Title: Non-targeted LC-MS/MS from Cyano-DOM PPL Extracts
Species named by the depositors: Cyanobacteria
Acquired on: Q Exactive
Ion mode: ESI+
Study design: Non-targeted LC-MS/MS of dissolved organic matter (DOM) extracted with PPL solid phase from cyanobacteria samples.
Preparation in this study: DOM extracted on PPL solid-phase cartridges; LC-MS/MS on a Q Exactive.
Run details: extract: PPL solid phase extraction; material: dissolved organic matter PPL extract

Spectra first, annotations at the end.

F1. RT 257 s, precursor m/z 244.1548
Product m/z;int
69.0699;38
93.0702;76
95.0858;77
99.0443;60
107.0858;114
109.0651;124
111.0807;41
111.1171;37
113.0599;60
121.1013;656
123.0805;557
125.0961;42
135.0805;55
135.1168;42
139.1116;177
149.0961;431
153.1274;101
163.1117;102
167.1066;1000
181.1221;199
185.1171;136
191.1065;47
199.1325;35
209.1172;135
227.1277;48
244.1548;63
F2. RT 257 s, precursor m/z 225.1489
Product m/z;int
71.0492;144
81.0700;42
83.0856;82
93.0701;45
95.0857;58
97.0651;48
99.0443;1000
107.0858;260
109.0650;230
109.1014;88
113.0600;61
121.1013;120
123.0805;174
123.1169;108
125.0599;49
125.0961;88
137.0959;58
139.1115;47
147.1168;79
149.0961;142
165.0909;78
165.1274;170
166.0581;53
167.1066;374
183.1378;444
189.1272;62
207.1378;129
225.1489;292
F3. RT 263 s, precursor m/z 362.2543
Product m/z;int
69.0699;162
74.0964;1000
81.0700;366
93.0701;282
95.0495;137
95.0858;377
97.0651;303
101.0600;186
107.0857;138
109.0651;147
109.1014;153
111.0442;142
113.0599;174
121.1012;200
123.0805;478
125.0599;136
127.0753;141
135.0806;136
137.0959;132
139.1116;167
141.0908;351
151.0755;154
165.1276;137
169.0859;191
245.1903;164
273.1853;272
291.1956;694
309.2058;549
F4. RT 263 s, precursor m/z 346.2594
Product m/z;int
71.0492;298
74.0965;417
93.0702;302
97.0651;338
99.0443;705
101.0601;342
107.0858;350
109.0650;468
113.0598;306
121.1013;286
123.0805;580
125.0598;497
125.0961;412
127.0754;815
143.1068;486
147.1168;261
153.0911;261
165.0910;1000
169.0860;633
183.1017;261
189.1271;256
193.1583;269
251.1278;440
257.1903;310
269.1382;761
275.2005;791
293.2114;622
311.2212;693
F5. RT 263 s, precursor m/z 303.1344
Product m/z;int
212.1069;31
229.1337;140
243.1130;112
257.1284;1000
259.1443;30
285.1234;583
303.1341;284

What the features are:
F1 (244.1548): Composition C12H22NO4+; not identified further. Confidence 1.00.
Annotated peaks: 244.1548 C12H22NO4+ (precursor) | 227.1277 C12H19O4+ | 209.1172 C12H17O3+ | 191.1065 C12H15O2+ | 185.1171 C10H17O3+ | 181.1221 C11H17O2+ | 167.1066 C10H15O2+ | 163.1117 C11H15O+ | 153.1274 C10H17O+ | 149.0961 C10H13O+ | 139.1116 C9H15O+ | 135.1168 C10H15+ | 135.0805 C9H11O+ | 125.0961 C8H13O+ | 123.0805 C8H11O+ | 121.1013 C9H13+ | 113.0599 C6H9O2+ | 111.0807 C7H11O+ | 109.0651 C7H9O+ | 107.0858 C8H11+ | 99.0443 C5H7O2+ | 95.0858 C7H11+ | 93.0702 C7H9+
F2 (225.1489): Composition C13H21O3+; not identified further.
Annotated peaks: 225.1489 C13H21O3+ (precursor) | 207.1378 C13H19O2+ | 189.1272 C13H17O+ | 183.1378 C11H19O2+ | 167.1066 C10H15O2+ | 165.1274 C11H17O+ | 165.0909 C10H13O2+ | 149.0961 C10H13O+ | 147.1168 C11H15+ | 139.1115 C9H15O+ | 137.0959 C9H13O+ | 125.0961 C8H13O+ | 125.0599 C7H9O2+ | 123.1169 C9H15+ | 123.0805 C8H11O+ | 121.1013 C9H13+ | 113.0600 C6H9O2+ | 109.1014 C8H13+ | 109.0650 C7H9O+ | 107.0858 C8H11+ | 99.0443 C5H7O2+ | 97.0651 C6H9O+ | 95.0857 C7H11+ | 93.0701 C7H9+ | 83.0856 C6H11+ | 81.0700 C6H9+ | 71.0492 C4H7O+
F3 (362.2543): Composition C18H36NO6+; not identified further.
Annotated peaks: 309.2058 C18H29O4+ | 291.1956 C18H27O3+ | 273.1853 C18H25O2+ | 245.1903 C17H25O+ | 169.0859 C9H13O3+ | 165.1276 C11H17O+ | 151.0755 C9H11O2+ | 141.0908 C8H13O2+ | 139.1116 C9H15O+ | 137.0959 C9H13O+ | 135.0806 C9H11O+ | 127.0753 C7H11O2+ | 125.0599 C7H9O2+ | 123.0805 C8H11O+ | 121.1012 C9H13+ | 113.0599 C6H9O2+ | 111.0442 C6H7O2+ | 109.1014 C8H13+ | 109.0651 C7H9O+ | 107.0857 C8H11+ | 101.0600 C5H9O2+ | 97.0651 C6H9O+ | 95.0858 C7H11+ | 95.0495 C6H7O+ | 93.0701 C7H9+ | 81.0700 C6H9+ | 69.0699 C5H9+
F4 (346.2594): Composition C18H36NO5+; not identified further. Confidence 0.96.
Annotated peaks: 311.2212 C18H31O4+ | 293.2114 C18H29O3+ | 275.2005 C18H27O2+ | 257.1903 C18H25O+ | 189.1271 C13H17O+ | 183.1017 C10H15O3+ | 169.0860 C9H13O3+ | 165.0910 C10H13O2+ | 153.0911 C9H13O2+ | 147.1168 C11H15+ | 143.1068 C8H15O2+ | 127.0754 C7H11O2+ | 125.0961 C8H13O+ | 125.0598 C7H9O2+ | 123.0805 C8H11O+ | 121.1013 C9H13+ | 113.0598 C6H9O2+ | 109.0650 C7H9O+ | 107.0858 C8H11+ | 101.0601 C5H9O2+ | 99.0443 C5H7O2+ | 97.0651 C6H9O+ | 93.0702 C7H9+ | 71.0492 C4H7O+
F5 (303.1344): Composition C16H19N2O4+; not identified further. Confidence 1.00.
Annotated peaks: 303.1341 C16H19N2O4+ (precursor) | 285.1234 C16H17N2O3+ | 257.1284 C15H17N2O2+ | 243.1130 C14H15N2O2+ | 229.1337 C14H17N2O+
